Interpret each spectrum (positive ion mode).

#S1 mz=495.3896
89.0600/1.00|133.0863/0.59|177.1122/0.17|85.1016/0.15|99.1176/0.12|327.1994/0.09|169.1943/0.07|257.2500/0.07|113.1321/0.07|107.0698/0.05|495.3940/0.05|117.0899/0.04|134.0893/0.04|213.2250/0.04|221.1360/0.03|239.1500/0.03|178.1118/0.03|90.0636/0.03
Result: Level 3: related to the [M+H]+ ion of Laureth-5, CCCCCCCCCCCCOCCOCCOCCOCCOCCO, with +C4H8O2 (+88.0524 Da). So [M+H]+ of C26H54O8. Treat the relationship as a lead only. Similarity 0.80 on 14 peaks. tR 282 s.
Peak assignments: m/z 85.1016 C6H13+; m/z 89.0600 C4H9O2+; m/z 99.1176 C7H15+; m/z 113.1321 C8H17+; m/z 133.0863 C6H13O3+; m/z 177.1122 C8H17O4+; m/z 239.1500 C10H23O6+; m/z 257.2500 C16H33O2+; m/z 495.3940 C26H55O8+ precursor

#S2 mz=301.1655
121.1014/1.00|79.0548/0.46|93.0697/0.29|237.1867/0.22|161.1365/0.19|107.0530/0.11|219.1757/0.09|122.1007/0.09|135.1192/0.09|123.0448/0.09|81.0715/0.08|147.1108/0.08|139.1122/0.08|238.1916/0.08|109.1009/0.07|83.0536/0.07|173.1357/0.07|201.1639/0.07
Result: The ion is C15H25O6+. tR 185 s.
Peak assignments: m/z 79.0548 C6H7+; m/z 93.0697 C7H9+; m/z 109.1009 C8H13+ (C7H12O6 lost); m/z 121.1014 C9H13+ (C6H12O6 lost); m/z 123.0448 C7H7O2+ (C8H18O4 lost); m/z 139.1122 C9H15O+ (C6H10O5 lost)

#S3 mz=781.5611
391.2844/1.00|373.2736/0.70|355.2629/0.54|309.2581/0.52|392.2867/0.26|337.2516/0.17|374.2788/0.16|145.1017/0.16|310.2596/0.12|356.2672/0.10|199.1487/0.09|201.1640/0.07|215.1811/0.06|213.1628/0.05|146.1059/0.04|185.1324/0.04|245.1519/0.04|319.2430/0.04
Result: The ion is C48H77O8+. tR 213 s.
Peak assignments: m/z 145.1017 C11H13+; m/z 185.1324 C14H17+; m/z 199.1487 C15H19+; m/z 201.1640 C15H21+; m/z 215.1811 C16H23+; m/z 309.2581 C23H33+; m/z 355.2629 C24H35O2+; m/z 373.2736 C24H37O3+; m/z 391.2844 C24H39O4+

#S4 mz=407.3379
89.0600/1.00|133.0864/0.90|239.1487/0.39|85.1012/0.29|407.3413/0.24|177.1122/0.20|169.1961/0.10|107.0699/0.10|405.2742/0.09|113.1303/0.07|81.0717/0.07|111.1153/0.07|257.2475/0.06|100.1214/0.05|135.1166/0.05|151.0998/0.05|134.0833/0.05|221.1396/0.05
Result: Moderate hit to Laureth-5, C(COCCO)OCCOCCOCCOCCCCCCCCCCCC; C22H46O6 as [M+H]+. The formula is firmer than the structure. Chain, branch and double-bond positions are not determined. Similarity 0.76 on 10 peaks. tR 290 s.
Peak assignments: m/z 85.1012 C6H13+; m/z 169.1961 C12H25+; m/z 239.1487 C10H23O6+ (C12H24 lost); m/z 407.3413 C22H47O6+ precursor

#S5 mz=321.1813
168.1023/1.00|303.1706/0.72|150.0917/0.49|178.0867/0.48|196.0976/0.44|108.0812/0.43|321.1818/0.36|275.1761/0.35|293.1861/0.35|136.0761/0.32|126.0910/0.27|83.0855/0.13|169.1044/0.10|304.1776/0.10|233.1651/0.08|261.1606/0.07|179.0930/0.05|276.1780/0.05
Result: The ion is C17H25N2O4+. tR 159 s.
Peak assignments: m/z 83.0855 C6H11+; m/z 108.0812 C7H10N+; m/z 126.0910 C7H12NO+ (C10H13NO3 lost); m/z 136.0761 C8H10NO+ (C9H15NO3 lost); m/z 150.0917 C9H12NO+ (C8H13NO3 lost); m/z 168.1023 C9H14NO2+ (C8H11NO2 lost); m/z 178.0867 C10H12NO2+ (C7H13NO2 lost); m/z 196.0976 C10H14NO3+ (C7H11NO lost); m/z 233.1651 C14H21N2O+ (C3H4O3 lost); m/z 261.1606 C15H21N2O2+ (C2H4O2 lost); m/z 275.1761 C16H23N2O2+ (CH2O2 lost); m/z 293.1861 C16H25N2O3+ (CO lost); m/z 303.1706 C17H23N2O3+ (H2O lost); m/z 321.1818 C17H25N2O4+ precursor

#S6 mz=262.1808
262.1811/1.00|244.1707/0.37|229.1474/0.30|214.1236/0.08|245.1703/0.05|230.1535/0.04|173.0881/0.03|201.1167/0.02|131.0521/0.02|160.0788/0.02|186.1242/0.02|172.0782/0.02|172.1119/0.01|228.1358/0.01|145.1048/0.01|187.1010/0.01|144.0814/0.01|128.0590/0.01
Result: Likely formula C16H23NO2 ([M+H]+, ion C16H24NO2+). tR 246 s.
Peak assignments: m/z 214.1236 C14H16NO+ (C2H8O lost); m/z 229.1474 C15H19NO+•; m/z 244.1707 C16H22NO+ (H2O lost); m/z 262.1811 C16H24NO2+ precursor

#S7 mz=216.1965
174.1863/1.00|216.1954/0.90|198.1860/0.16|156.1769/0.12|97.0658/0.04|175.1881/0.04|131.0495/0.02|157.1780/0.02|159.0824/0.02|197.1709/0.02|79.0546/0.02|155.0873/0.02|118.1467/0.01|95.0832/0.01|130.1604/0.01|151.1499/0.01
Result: Likely formula C12H25NO2 ([M+H]+, ion C12H26NO2+). tR 189 s.
Chance of each structure for C12H25NO2 [M+H]+: CCCCCCCCN(CCO)C(C)=O (in silico) (0.20); none of these (0.80)
Peak assignments: m/z 97.0658 C6H9O+ (C6H17NO lost); m/z 174.1863 C10H24NO+ (C2H2O lost); m/z 198.1860 C12H24NO+ (H2O lost); m/z 216.1954 C12H26NO2+ precursor

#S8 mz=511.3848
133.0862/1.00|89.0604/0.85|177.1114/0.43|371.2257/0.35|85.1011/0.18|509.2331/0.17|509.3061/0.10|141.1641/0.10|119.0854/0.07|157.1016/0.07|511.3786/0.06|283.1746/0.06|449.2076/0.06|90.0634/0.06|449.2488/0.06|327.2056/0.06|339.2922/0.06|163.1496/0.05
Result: Likely formula C26H54O9 ([M+H]+, ion C26H55O9+). Likely class: Organooxygen compounds. tR 237 s.
Chance of each structure for C26H54O9 [M+H]+: CCCCCCCCCCOCCOCCOCCOCCOCCOCCOCCOCCO (0.30); CC(C)CCCCCCCOCCOCCOCCOCCOCCOCCOCCOCCO (0.04); CCCCCC(CCC)COCCOCCOCCOCCOCCOCCOCCOCCO (0.04); none of these (0.62)
Peak assignments: m/z 85.1011 C6H13+; m/z 89.0604 C4H9O2+; m/z 119.0854 C9H11+; m/z 133.0862 C6H13O3+; m/z 141.1641 C10H21+; m/z 157.1016 C12H13+; m/z 163.1496 C12H19+; m/z 283.1746 C12H27O7+

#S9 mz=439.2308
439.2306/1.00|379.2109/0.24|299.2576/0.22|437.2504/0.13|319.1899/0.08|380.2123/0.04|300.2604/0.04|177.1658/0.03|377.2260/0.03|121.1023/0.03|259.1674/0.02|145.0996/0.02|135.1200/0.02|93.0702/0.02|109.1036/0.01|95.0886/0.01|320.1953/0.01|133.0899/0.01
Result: Likely formula C21H36O8 ([M+Na]+, ion C21H36NaO8+). tR 233 s.
Peak assignments: m/z 93.0702 C7H9+; m/z 121.1023 C9H13+; m/z 259.1674 C15H24NaO2+ (C6H12O6 lost); m/z 299.2576 C18H35O3+ (C3HNaO5 lost); m/z 379.2109 C19H32NaO6+ (C2H4O2 lost); m/z 439.2306 C21H36NaO8+ precursor

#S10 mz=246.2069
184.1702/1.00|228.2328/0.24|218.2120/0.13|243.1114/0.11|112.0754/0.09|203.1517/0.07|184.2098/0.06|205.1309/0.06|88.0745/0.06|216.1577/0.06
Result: Likely formula C13H27NO3 ([M+H]+, ion C13H28NO3+). tR 188 s.
Chance of each structure for C13H27NO3 [M+H]+: N-[2-(2-hydroxyethoxy)ethyl]nonanamide, CCCCCCCCC(=O)NCCOCCO (0.35); none of these (0.65)
Peak assignments: m/z 112.0754 C6H10NO+ (C7H18O2 lost); m/z 184.1702 C11H22NO+ (C2H6O2 lost); m/z 218.2120 C12H28NO2+ (CO lost)

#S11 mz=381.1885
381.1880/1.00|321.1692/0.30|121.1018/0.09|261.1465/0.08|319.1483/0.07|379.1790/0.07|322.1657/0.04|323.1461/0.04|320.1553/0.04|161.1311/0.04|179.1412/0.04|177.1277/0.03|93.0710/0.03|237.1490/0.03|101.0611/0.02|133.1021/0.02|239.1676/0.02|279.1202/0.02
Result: Likely formula C18H30O7 ([M+Na]+, ion C18H30NaO7+). tR 188 s.
Chance of each structure for C18H30O7 [M+Na]+: 2-[6-(2,4-diacetyloxybutyl)-3-methyloxan-2-yl]ethyl acetate, CC(=O)OCCC(CC1CCC(C)C(CCOC(C)=O)O1)OC(C)=O (0.15); none of these (0.85)
Peak assignments: m/z 93.0710 C7H9+; m/z 121.1018 C9H13+; m/z 133.1021 C10H13+; m/z 177.1277 C12H17O+; m/z 179.1412 C10H20NaO+; m/z 237.1490 C14H21O3+ (C4H9NaO4 lost); m/z 261.1465 C14H22NaO3+ (C4H8O4 lost); m/z 279.1202 C13H20NaO5+ (C5H10O2 lost); m/z 321.1692 C16H26NaO5+ (C2H4O2 lost); m/z 323.1461 C15H24NaO6+ (C3H6O lost); m/z 381.1880 C18H30NaO7+ precursor

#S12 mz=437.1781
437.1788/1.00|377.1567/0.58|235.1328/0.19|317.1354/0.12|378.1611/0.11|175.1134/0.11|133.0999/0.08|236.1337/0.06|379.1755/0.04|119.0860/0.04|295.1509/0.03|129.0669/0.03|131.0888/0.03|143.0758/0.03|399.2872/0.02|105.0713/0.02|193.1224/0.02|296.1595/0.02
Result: Likely formula C20H30O9 ([M+Na]+, ion C20H30NaO9+). tR 174 s.
Chance of each structure for C20H30O9 [M+Na]+: C=C(CCOC(C)=O)CC1CC(OC(C)=O)C(OC(C)=O)C(CCOC(C)=O)O1 (0.11); CC(=O)OC(C)CC(CC(CC1CC2CC(CC(=O)O2)O1)OC(C)=O)OC(C)=O (in silico) (0.09); CC(=O)OC(C)CC(CC(CC1CC(OC(C)=O)C=CO1)OC(C)=O)OC(C)=O (in silico) (0.05); C=CC(CC(COC(C)=O)OC(C)=O)OC(C=C)CC(COC(C)=O)OC(C)=O (0.04); none of these (0.71)
Peak assignments: m/z 119.0860 C9H11+; m/z 175.1134 C12H15O+; m/z 235.1328 C14H19O3+; m/z 295.1509 C14H24NaO5+ (C6H6O4 lost); m/z 317.1354 C16H22NaO5+ (C4H8O4 lost); m/z 377.1567 C18H26NaO7+ (C2H4O2 lost); m/z 437.1788 C20H30NaO9+ precursor

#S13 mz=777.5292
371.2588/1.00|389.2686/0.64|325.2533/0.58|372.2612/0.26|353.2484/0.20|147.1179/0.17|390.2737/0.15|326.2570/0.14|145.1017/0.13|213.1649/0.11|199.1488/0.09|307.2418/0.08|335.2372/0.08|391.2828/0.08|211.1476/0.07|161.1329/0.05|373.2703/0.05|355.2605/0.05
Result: The ion is C48H73O8+. tR 215 s.
Peak assignments: m/z 145.1017 C11H13+; m/z 147.1179 C11H15+; m/z 161.1329 C12H17+; m/z 199.1488 C15H19+; m/z 211.1476 C16H19+; m/z 213.1649 C16H21+; m/z 307.2418 C23H31+; m/z 325.2533 C23H33O+; m/z 335.2372 C24H31O+; m/z 353.2484 C24H33O2+; m/z 371.2588 C24H35O3+; m/z 389.2686 C24H37O4+

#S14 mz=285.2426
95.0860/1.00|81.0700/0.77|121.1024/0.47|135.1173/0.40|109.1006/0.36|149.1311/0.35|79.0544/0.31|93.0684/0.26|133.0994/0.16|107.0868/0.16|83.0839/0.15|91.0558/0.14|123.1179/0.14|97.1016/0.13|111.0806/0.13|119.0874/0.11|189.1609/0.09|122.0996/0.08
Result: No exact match. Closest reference: Avocadene 2-acetate, C=CCCCCCCCCCCCC(O)CC(CO)OC(C)=O ([M+H-H2O]+ 311.2581), shifted by -26.0157 (-C2H2). Ion formula C17H33O3+. Treat the relationship as a lead only. tR 223 s.
Peak assignments: m/z 79.0544 C6H7+; m/z 81.0700 C6H9+; m/z 95.0860 C7H11+ (C10H22O3 lost); m/z 97.1016 C7H13+ (C10H20O3 lost); m/z 107.0868 C8H11+ (C9H22O3 lost); m/z 109.1006 C8H13+ (C9H20O3 lost); m/z 121.1024 C9H13+ (C8H20O3 lost); m/z 123.1179 C9H15+ (C8H18O3 lost); m/z 135.1173 C10H15+ (C7H18O3 lost)

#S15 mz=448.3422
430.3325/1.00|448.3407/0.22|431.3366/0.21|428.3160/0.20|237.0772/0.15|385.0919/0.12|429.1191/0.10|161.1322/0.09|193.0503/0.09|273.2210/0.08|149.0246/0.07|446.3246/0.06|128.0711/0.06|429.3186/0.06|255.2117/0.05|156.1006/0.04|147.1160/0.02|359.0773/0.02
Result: The ion is C27H46NO4+. tR 182 s.
Peak assignments: m/z 128.0711 C6H10NO2+; m/z 149.0246 C8H5O3+; m/z 161.1322 C12H17+; m/z 193.0503 C10H9O4+; m/z 255.2117 C19H27+ (C8H19NO4 lost); m/z 273.2210 C19H29O+ (C8H17NO3 lost); m/z 430.3325 C27H44NO3+ (H2O lost); m/z 448.3407 C27H46NO4+ precursor

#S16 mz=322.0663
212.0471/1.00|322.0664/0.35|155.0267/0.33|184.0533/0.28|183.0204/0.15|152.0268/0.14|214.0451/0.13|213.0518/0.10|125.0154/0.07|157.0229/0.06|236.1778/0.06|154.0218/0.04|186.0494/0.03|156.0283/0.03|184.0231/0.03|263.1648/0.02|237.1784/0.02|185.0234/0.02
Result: [M+H]+, C16H16ClNO2S, COC(=O)C(c1ccccc1Cl)N1CCc2sccc2C1, Clopidogrel [level 2]. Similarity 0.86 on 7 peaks. tR 213 s.
Peak assignments: m/z 125.0154 C7H6Cl+ chlorobenzyl; m/z 152.0268 C8H7ClN+ (C8H10O2S lost); m/z 155.0267 C8H8ClO+ (C8H9NOS lost); m/z 183.0204 C9H8ClO2+ (C7H9NS lost); m/z 184.0533 C9H11ClNO+ (C7H6OS lost); m/z 212.0471 C10H11ClNO2+ (C6H6S lost); m/z 322.0664 C16H17ClNO2S+ precursor

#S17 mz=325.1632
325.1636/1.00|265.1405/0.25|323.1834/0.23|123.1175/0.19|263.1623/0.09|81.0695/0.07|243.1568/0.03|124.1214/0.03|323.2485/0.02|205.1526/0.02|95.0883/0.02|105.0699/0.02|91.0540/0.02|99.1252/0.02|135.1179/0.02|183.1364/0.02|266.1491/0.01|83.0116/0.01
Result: Likely formula C15H26O6 ([M+Na]+, ion C15H26NaO6+). tR 202 s.
Chance of each structure for C15H26O6 [M+Na]+: 2,2-bis(acetyloxymethyl)heptyl acetate, CCCCCC(COC(C)=O)(COC(C)=O)COC(C)=O (0.08); (3,6-diacetyloxy-2,4-dimethylheptyl) acetate, CC(=O)OCC(C)C(OC(C)=O)C(C)CC(C)OC(C)=O (0.08); none of these (0.84)
Peak assignments: m/z 81.0695 C6H9+; m/z 83.0116 C2H4NaO2+; m/z 91.0540 C7H7+; m/z 105.0699 C8H9+; m/z 123.1175 C9H15+; m/z 135.1179 C10H15+ (C5H11NaO6 lost); m/z 183.1364 C9H20NaO2+ (C6H6O4 lost); m/z 243.1568 C11H24NaO4+ (C4H2O2 lost); m/z 263.1623 C14H24NaO3+ (CH2O3 lost); m/z 265.1405 C13H22NaO4+ (C2H4O2 lost); m/z 325.1636 C15H26NaO6+ precursor

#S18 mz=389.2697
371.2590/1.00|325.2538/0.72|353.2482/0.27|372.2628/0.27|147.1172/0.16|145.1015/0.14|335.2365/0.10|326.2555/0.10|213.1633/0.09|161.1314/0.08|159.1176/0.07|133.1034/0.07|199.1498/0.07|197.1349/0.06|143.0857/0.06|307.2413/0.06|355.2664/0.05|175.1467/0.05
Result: The ion is C24H37O4+. tR 218 s.
Peak assignments: m/z 143.0857 C11H11+; m/z 145.1015 C11H13+; m/z 147.1172 C11H15+; m/z 159.1176 C12H15+; m/z 199.1498 C15H19+ (C9H18O4 lost); m/z 213.1633 C16H21+ (C8H16O4 lost); m/z 307.2413 C23H31+ (CH6O4 lost); m/z 325.2538 C23H33O+ (CH2O2 + H2O lost); m/z 335.2365 C24H31O+ (3 H2O lost); m/z 353.2482 C24H33O2+ (2 H2O lost); m/z 371.2590 C24H35O3+ (H2O lost)

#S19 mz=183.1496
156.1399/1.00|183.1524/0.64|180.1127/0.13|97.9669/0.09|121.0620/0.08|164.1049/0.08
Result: Unknown. tR 221 s.

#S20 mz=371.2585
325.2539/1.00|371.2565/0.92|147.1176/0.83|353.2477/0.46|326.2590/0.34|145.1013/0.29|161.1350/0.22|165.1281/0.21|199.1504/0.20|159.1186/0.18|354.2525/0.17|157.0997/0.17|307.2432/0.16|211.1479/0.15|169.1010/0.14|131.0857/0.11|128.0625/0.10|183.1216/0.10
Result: No confident match or formula. tR 217 s.

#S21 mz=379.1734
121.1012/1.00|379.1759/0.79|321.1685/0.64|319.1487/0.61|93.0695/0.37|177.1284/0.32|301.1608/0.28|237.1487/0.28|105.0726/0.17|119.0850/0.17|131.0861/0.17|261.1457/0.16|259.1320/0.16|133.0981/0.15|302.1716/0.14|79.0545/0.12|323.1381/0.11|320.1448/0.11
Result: Likely formula C18H28O7 ([M+Na]+, ion C18H28NaO7+). tR 186 s.
Peak assignments: m/z 79.0545 C6H7+; m/z 93.0695 C7H9+; m/z 119.0850 C9H11+; m/z 121.1012 C9H13+; m/z 131.0861 C10H11+; m/z 177.1284 C12H17O+; m/z 237.1487 C14H21O3+ (C4H7NaO4 lost); m/z 259.1320 C14H20NaO3+ (C4H8O4 lost); m/z 261.1457 C14H22NaO3+ (C4H6O4 lost); m/z 321.1685 C16H26NaO5+ (C2H2O2 lost); m/z 379.1759 C18H28NaO7+ precursor

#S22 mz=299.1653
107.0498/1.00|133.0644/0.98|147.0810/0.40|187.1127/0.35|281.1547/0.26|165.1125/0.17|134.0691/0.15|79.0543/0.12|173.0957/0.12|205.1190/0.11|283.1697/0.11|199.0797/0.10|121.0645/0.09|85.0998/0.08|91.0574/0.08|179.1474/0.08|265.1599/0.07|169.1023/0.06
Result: The ion is C19H23O3+. tR 209 s.
Peak assignments: m/z 79.0543 C6H7+; m/z 107.0498 C7H7O+ (C12H16O2 lost); m/z 121.0645 C8H9O+ (C11H14O2 lost); m/z 133.0644 C9H9O+ (C10H14O2 lost); m/z 147.0810 C10H11O+ (C9H12O2 lost); m/z 169.1023 C13H13+ (C6H10O3 lost); m/z 173.0957 C12H13O+ (C7H10O2 lost); m/z 187.1127 C13H15O+ (C6H8O2 lost); m/z 281.1547 C19H21O2+ (H2O lost)

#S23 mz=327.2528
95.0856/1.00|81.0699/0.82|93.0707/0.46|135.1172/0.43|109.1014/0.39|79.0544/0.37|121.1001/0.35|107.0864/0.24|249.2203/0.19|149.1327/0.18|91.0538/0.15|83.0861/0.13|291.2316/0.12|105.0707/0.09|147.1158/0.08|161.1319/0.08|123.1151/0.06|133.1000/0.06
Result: Likely formula C19H34O4 ([M+H]+, ion C19H35O4+). tR 254 s.
Chance of each structure for C19H34O4 [M+H]+: Avocadyne Acetate, C#CCCCCCCCCCCCC(O)CC(O)COC(C)=O (0.30); 1,2-dihydroxyheptadec-16-yn-4-yl acetate, C#CCCCCCCCCCCCC(CC(O)CO)OC(C)=O (0.05); none of these (0.65)
Peak assignments: m/z 79.0544 C6H7+; m/z 81.0699 C6H9+; m/z 83.0861 C6H11+; m/z 91.0538 C7H7+; m/z 93.0707 C7H9+; m/z 95.0856 C7H11+; m/z 105.0707 C8H9+; m/z 107.0864 C8H11+; m/z 109.1014 C8H13+; m/z 135.1172 C10H15+ (C9H20O4 lost); m/z 149.1327 C11H17+ (C8H18O4 lost); m/z 291.2316 C19H31O2+ (2 H2O lost)

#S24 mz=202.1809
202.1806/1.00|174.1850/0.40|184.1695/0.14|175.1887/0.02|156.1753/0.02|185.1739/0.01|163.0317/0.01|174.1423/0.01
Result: Likely formula C11H23NO2 ([M+H]+, ion C11H24NO2+). tR 185 s.
Chance of each structure for C11H23NO2 [M+H]+: CCCCCCCCN(C=O)CCO (in silico) (0.18); none of these (0.82)
Peak assignments: m/z 156.1753 C10H22N+ (CH2O2 lost); m/z 174.1850 C10H24NO+ (CO lost); m/z 184.1695 C11H22NO+ (H2O lost); m/z 202.1806 C11H24NO2+ precursor

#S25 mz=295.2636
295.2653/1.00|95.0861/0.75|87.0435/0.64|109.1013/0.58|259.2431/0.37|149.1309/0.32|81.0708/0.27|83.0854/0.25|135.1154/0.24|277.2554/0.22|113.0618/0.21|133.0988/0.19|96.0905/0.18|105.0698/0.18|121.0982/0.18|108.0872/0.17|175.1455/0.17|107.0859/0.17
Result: The ion is C19H35O2+. tR 278 s.
Peak assignments: m/z 81.0708 C6H9+; m/z 83.0854 C6H11+; m/z 87.0435 C4H7O2+; m/z 95.0861 C7H11+; m/z 105.0698 C8H9+ (C11H26O2 lost); m/z 107.0859 C8H11+ (C11H24O2 lost); m/z 109.1013 C8H13+ (C11H22O2 lost); m/z 259.2431 C19H31+ (2 H2O lost); m/z 295.2653 C19H35O2+ precursor

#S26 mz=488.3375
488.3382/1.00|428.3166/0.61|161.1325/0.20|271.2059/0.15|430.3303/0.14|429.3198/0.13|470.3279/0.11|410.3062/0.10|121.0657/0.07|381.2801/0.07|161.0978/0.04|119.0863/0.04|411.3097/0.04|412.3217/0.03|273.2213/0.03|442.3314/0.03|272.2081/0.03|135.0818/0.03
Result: Likely formula C29H45NO5 ([M+H]+, ion C29H46NO5+). tR 198 s.
Peak assignments: m/z 119.0863 C9H11+; m/z 121.0657 C8H9O+; m/z 135.0818 C9H11O+; m/z 161.1325 C12H17+; m/z 271.2059 C19H27O+; m/z 273.2213 C19H29O+; m/z 381.2801 C26H37O2+ (C3H9NO3 lost); m/z 410.3062 C27H40NO2+ (C2H6O3 lost); m/z 412.3217 C27H42NO2+ (C2H4O3 lost); m/z 428.3166 C27H42NO3+ (C2H4O2 lost); m/z 442.3314 C28H44NO3+ (CH2O2 lost); m/z 470.3279 C29H44NO4+ (H2O lost); m/z 488.3382 C29H46NO5+ precursor

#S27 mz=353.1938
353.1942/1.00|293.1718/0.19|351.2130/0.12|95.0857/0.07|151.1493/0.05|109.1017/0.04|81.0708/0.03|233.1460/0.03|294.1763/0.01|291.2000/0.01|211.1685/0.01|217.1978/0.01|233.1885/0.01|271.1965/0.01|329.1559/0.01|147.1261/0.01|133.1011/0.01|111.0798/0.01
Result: Likely formula C17H30O6 ([M+Na]+, ion C17H30NaO6+). tR 231 s.
Chance of each structure for C17H30O6 [M+Na]+: (3,7-diacetyloxy-2,8-dimethylnonan-5-yl) acetate, CC(=O)OC(CC(OC(C)=O)C(C)C)CC(OC(C)=O)C(C)C (0.11); 2,2-bis(acetyloxymethyl)nonyl acetate, CCCCCCCC(COC(C)=O)(COC(C)=O)COC(C)=O (0.11); none of these (0.78)
Peak assignments: m/z 81.0708 C6H9+; m/z 95.0857 C7H11+; m/z 109.1017 C8H13+; m/z 151.1493 C11H19+; m/z 211.1685 C11H24NaO2+ (C6H6O4 lost); m/z 233.1885 C14H26NaO+ (C3H4O5 lost); m/z 293.1718 C15H26NaO4+ (C2H4O2 lost); m/z 353.1942 C17H30NaO6+ precursor

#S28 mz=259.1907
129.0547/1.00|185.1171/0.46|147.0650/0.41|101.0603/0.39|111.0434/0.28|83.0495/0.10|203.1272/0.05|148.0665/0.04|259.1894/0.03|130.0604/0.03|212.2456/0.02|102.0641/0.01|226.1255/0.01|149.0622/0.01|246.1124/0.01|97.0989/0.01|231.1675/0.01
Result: dibutyladipate, C14H26O4, [M+H]+, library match (level 2). SMILES CCCCOC(=O)CCCCC(=O)OCCCC. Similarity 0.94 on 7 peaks. tR 275 s.
Peak assignments: m/z 83.0495 C5H7O+ (C9H20O3 lost); m/z 101.0603 C5H9O2+ (C9H18O2 lost); m/z 129.0547 C6H9O3+ (C8H18O lost); m/z 147.0650 C6H11O4+ (C8H16 lost); m/z 185.1171 C10H17O3+ (C4H10O lost); m/z 203.1272 C10H19O4+ (C4H8 lost); m/z 259.1894 C14H27O4+ precursor

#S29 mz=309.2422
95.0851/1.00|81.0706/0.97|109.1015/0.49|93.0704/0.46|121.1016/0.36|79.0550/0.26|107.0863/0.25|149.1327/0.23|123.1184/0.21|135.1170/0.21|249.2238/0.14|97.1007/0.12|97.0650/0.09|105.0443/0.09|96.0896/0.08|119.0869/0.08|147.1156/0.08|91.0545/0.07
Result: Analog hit: Avocadene 2-acetate | C=CCCCCCCCCCCCC(O)CC(CO)OC(C)=O | [M+H-H2O]+ | delta -2.0157 | -H2. That gives C19H33O3+. Treat the relationship as a lead only. tR 254 s.
Peak assignments: m/z 79.0550 C6H7+; m/z 81.0706 C6H9+; m/z 91.0545 C7H7+; m/z 93.0704 C7H9+; m/z 95.0851 C7H11+; m/z 97.0650 C6H9O+; m/z 107.0863 C8H11+; m/z 109.1015 C8H13+; m/z 119.0869 C9H11+ (C10H22O3 lost); m/z 121.1016 C9H13+ (C10H20O3 lost); m/z 135.1170 C10H15+ (C9H18O3 lost); m/z 149.1327 C11H17+ (C8H16O3 lost)

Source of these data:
Species: Homo sapiens
Acquired on: maXis
Study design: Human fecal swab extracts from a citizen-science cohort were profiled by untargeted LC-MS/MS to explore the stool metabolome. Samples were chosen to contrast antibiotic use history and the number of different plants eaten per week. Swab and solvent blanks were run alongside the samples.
Extract: 90% ethanol
Material: feces (swab extract)
Project: AMG 500 09202016
